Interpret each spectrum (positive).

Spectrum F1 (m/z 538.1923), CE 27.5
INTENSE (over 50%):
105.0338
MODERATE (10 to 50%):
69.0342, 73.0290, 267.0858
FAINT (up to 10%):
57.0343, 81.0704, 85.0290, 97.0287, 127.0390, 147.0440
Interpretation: Likely formula C25H28O12 ([M+NH4]+, ion C25H32NO12+).
Assigned peaks: 57.0343 C3H5O+; 69.0342 C4H5O+; 73.0290 C3H5O2+; 81.0704 C6H9+; 85.0290 C4H5O2+; 97.0287 C5H5O2+; 105.0338 C7H5O+; 127.0390 C6H7O3+; 147.0440 C9H7O2+; 267.0858 C13H15O6+

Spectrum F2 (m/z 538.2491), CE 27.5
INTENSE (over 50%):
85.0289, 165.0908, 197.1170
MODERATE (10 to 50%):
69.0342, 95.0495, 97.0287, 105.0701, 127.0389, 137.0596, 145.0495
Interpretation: Likely formula C23H36O13 ([M+NH4]+, ion C23H40NO13+). Class: Organooxygen compounds.
Possible structures for C23H36O13 [M+NH4]+ (probability): CCCc1cc(OC)c(OC2OC(COC3OC(CO)C(O)C(O)C3O)C(O)C(O)C2O)c(OC)c1 (in silico), p=11%; CCCc1cc(OC)c(OC2OC(CO)C(O)C(O)C2OC2OC(CO)C(O)C(O)C2O)c(OC)c1 (in silico), p=5%; other, p=84%
Assigned peaks: 69.0342 C4H5O+; 85.0289 C4H5O2+; 95.0495 C6H7O+; 97.0287 C5H5O2+; 105.0701 C8H9+; 127.0389 C6H7O3+; 137.0596 C8H9O2+; 145.0495 C6H9O4+; 165.0908 C10H13O2+; 197.1170 C11H17O3+

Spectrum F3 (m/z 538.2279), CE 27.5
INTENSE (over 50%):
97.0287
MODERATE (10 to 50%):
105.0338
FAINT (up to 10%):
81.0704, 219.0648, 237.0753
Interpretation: Likely formula C26H32O11 ([M+NH4]+, ion C26H36NO11+). Class: Organooxygen compounds.
Possible structures for C26H32O11 [M+NH4]+ (probability): O=C(OCC1(O)COC(OC2C(OCCc3ccccc3)OC(CO)C(O)C2O)C1O)c1ccccc1 (in silico), p=7%; O=C(OCC1(O)COC(OCC2OC(OCCc3ccccc3)C(O)C(O)C2O)C1O)c1ccccc1 (in silico), p=4%; other, p=89%
Assigned peaks: 97.0287 C5H5O2+; 105.0338 C7H5O+

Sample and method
Organism listed for the study: Prunus persica
Instrument: Q Exactive
Project: Reference metabolome of Prunus persica, several tissues, redundant spectra removed
